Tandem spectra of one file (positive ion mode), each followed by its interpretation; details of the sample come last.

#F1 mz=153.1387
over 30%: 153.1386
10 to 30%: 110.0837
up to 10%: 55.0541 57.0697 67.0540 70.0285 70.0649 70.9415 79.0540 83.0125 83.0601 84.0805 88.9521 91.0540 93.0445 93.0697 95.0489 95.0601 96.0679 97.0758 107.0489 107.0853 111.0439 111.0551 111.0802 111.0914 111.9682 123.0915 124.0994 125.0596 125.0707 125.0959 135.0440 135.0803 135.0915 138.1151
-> The ion is C9H17N2+. RT 175 s.
Fragment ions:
  57.0697: C4H9+
  67.0540: C5H7+
  70.0649: C4H8N+
  79.0540: C6H7+
  84.0805: C5H10N+
  93.0697: C7H9+
  95.0601: C5H7N2+
  97.0758: C5H9N2+
  107.0853: C8H11+
  153.1386: C9H17N2+ precursor

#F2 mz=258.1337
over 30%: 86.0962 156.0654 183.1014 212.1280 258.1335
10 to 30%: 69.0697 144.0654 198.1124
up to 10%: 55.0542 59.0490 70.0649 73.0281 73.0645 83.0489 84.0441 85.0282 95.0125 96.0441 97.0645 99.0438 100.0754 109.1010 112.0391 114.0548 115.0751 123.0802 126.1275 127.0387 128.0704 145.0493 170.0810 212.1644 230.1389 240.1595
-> The ion is C12H20NO5+. Class: Carboxylic acids and derivatives. RT 177 s.
Fragment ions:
  59.0490: C3H7O+
  69.0697: C5H9+
  73.0281: C3H5O2+
  73.0645: C4H9O+
  84.0441: C4H6NO+
  85.0282: C4H5O2+
  86.0962: C5H12N+
  96.0441: C5H6NO+
  97.0645: C6H9O+
  99.0438: C5H7O2+
  100.0754: C5H10NO+
  123.0802: C8H11O+
  128.0704: C6H10NO2+
  144.0654: C6H10NO3+
  156.0654: C7H10NO3+
  170.0810: C8H12NO3+
  183.1014: C10H15O3+
  198.1124: C10H16NO3+
  212.1280: C11H18NO3+
  258.1335: C12H20NO5+ precursor

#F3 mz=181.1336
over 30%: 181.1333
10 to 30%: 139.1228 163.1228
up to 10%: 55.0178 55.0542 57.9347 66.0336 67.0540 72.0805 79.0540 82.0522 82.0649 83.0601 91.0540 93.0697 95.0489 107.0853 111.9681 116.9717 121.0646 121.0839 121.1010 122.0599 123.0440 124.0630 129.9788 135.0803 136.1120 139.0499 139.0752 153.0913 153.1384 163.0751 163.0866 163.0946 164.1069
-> The ion is C10H17N2O+. RT 177 s.
Fragment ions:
  55.0178: C3H3O+
  55.0542: C4H7+
  66.0336: C4H4N+
  67.0540: C5H7+
  72.0805: C4H10N+
  79.0540: C6H7+
  82.0649: C5H8N+
  83.0601: C4H7N2+
  91.0540: C7H7+
  93.0697: C7H9+
  95.0489: C6H7O+
  107.0853: C8H11+
  121.0646: C8H9O+
  121.1010: C9H13+
  122.0599: C7H8NO+
  124.0630: C6H8N2O+•
  135.0803: C9H11O+
  136.1120: C9H14N+
  139.1228: C8H15N2+
  153.1384: C9H17N2+
  163.1228: C10H15N2+
  164.1069: C10H14NO+
  181.1333: C10H17N2O+ precursor

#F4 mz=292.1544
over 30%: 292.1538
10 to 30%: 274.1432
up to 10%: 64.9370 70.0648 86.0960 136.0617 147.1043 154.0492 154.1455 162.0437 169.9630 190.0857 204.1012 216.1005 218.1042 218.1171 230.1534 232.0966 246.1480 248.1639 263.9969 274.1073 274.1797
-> The ion is C16H22NO4+. RT 179 s.
Fragment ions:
  70.0648: C4H8N+
  86.0960: C5H12N+
  147.1043: C10H13N+•
  154.0492: C7H8NO3+
  190.0857: C11H12NO2+
  204.1012: C12H14NO2+
  216.1005: C13H14NO2+
  218.1171: C13H16NO2+
  230.1534: C15H20NO+
  232.0966: C13H14NO3+
  246.1480: C15H20NO2+
  248.1639: C15H22NO2+
  274.1432: C16H20NO3+
  292.1538: C16H22NO4+ precursor

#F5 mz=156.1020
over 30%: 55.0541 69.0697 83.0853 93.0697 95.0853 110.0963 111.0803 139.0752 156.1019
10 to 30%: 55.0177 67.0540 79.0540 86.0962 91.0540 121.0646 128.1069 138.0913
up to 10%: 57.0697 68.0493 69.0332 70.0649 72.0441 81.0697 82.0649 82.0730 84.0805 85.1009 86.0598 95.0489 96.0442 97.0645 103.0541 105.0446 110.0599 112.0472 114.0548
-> The ion is C8H14NO2+. RT 179 s.
Fragment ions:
  55.0177: C3H3O+
  55.0541: C4H7+
  57.0697: C4H9+
  67.0540: C5H7+
  69.0697: C5H9+
  72.0441: C3H6NO+
  79.0540: C6H7+
  83.0853: C6H11+
  85.1009: C6H13+
  86.0598: C4H8NO+
  86.0962: C5H12N+
  91.0540: C7H7+
  93.0697: C7H9+
  95.0489: C6H7O+
  95.0853: C7H11+
  97.0645: C6H9O+
  103.0541: C8H7+
  110.0963: C7H12N+
  111.0803: C7H11O+
  114.0548: C5H8NO2+
  121.0646: C8H9O+
  128.1069: C7H14NO+
  138.0913: C8H12NO+
  139.0752: C8H11O2+
  156.1019: C8H14NO2+ precursor

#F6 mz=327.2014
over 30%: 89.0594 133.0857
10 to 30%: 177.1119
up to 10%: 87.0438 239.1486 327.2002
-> The ion is C14H31O8+. RT 180 s.
Fragment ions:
  89.0594: C4H9O2+
  133.0857: C6H13O3+
  177.1119: C8H17O4+
  327.2002: C14H31O8+ precursor

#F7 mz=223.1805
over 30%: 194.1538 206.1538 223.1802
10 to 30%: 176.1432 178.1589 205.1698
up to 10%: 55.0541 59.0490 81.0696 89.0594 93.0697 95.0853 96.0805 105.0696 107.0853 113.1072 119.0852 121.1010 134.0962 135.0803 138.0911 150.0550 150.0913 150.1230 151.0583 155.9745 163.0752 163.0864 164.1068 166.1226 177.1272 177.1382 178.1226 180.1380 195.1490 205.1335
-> Ion C13H23N2O+, likely [M+H]+ of C13H22N2O; structure open. RT 180 s.
Fragment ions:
  59.0490: C3H7O+
  81.0696: C6H9+
  93.0697: C7H9+
  95.0853: C7H11+
  96.0805: C6H10N+
  105.0696: C8H9+
  107.0853: C8H11+
  113.1072: C6H13N2+
  119.0852: C9H11+
  121.1010: C9H13+
  134.0962: C9H12N+
  135.0803: C9H11O+
  138.0911: C8H12NO+
  150.0913: C9H12NO+
  164.1068: C10H14NO+
  166.1226: C10H16NO+
  176.1432: C12H18N+
  177.1272: C12H17O+
  177.1382: C11H17N2+
  178.1226: C11H16NO+
  178.1589: C12H20N+
  180.1380: C11H18NO+
  194.1538: C12H20NO+
  195.1490: C11H19N2O+
  205.1698: C13H21N2+
  206.1538: C13H20NO+
  223.1802: C13H23N2O+ precursor

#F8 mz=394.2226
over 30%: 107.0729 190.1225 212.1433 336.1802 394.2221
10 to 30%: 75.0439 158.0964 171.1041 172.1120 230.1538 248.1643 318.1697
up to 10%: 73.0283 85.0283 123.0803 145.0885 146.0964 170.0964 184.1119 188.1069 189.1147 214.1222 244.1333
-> The ion is C21H32NO6+. RT 181 s.
Fragment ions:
  73.0283: C3H5O2+
  75.0439: C3H7O2+
  107.0729: C7H9N+•
  158.0964: C11H12N+
  171.1041: C12H13N+•
  172.1120: C12H14N+
  190.1225: C12H16NO+
  212.1433: C15H18N+
  230.1538: C15H20NO+
  248.1643: C15H22NO2+
  318.1697: C18H24NO4+
  336.1802: C18H26NO5+
  394.2221: C21H32NO6+ precursor

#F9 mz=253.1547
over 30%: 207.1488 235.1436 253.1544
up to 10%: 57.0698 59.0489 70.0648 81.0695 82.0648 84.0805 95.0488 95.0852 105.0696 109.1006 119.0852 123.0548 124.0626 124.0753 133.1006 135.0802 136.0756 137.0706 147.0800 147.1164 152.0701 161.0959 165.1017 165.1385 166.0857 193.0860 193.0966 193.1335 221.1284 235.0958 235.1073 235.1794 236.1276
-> Ion C13H21N2O3+, likely [M+H]+ of C13H20N2O3; structure open. RT 182 s.
Fragment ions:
  57.0698: C4H9+
  59.0489: C3H7O+
  70.0648: C4H8N+
  81.0695: C6H9+
  82.0648: C5H8N+
  84.0805: C5H10N+
  95.0488: C6H7O+
  95.0852: C7H11+
  105.0696: C8H9+
  109.1006: C8H13+
  119.0852: C9H11+
  123.0548: C6H7N2O+
  124.0753: C7H10NO+
  133.1006: C10H13+
  135.0802: C9H11O+
  136.0756: C8H10NO+
  137.0706: C7H9N2O+
  147.0800: C10H11O+
  147.1164: C11H15+
  161.0959: C11H13O+
  165.1017: C9H13N2O+
  165.1385: C10H17N2+
  166.0857: C9H12NO2+
  193.0860: C11H13O3+
  193.0966: C10H13N2O2+
  193.1335: C11H17N2O+
  207.1488: C12H19N2O+
  221.1284: C12H17N2O2+
  235.1436: C13H19N2O2+
  236.1276: C13H18NO3+
  253.1544: C13H21N2O3+ precursor

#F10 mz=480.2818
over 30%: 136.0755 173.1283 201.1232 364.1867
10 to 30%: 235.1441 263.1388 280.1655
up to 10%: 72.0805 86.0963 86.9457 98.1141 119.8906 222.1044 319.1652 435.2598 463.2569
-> Ion C23H38N5O6+, likely [M+H]+ of C23H37N5O6; structure open. RT 183 s.
Fragment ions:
  86.0963: C5H12N+
  136.0755: C8H10NO+
  173.1283: C8H17N2O2+
  201.1232: C9H17N2O3+
  235.1441: C13H19N2O2+
  263.1388: C14H19N2O3+
  280.1655: C14H22N3O3+
  319.1652: C17H23N2O4+
  364.1867: C18H26N3O5+
  435.2598: C22H35N4O5+

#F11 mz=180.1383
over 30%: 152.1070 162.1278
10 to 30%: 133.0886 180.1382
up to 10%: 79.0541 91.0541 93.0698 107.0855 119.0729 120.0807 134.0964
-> The ion is C11H18NO+. RT 185 s.
Fragment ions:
  120.0807: C8H10N+
  134.0964: C9H12N+
  152.1070: C9H14NO+
  162.1278: C11H16N+
  180.1382: C11H18NO+ precursor

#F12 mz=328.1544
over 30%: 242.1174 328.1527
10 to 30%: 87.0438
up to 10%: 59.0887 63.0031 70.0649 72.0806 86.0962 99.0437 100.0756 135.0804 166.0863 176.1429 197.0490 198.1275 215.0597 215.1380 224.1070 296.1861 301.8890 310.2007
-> The ion is C19H22NO4+. RT 186 s.
Fragment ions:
  70.0649: C4H8N+
  86.0962: C5H12N+
  87.0438: C4H7O2+
  99.0437: C5H7O2+
  166.0863: C9H12NO2+
  176.1429: C12H18N+
  198.1275: C14H16N+
  224.1070: C15H14NO+
  242.1174: C15H16NO2+
  328.1527: C19H22NO4+ precursor

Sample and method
Acquired on: Orbitrap Fusion Lumos
Run details: method: positive mode, MS2, Orbitrap Fusion Lumos; material: algal extract
Dataset: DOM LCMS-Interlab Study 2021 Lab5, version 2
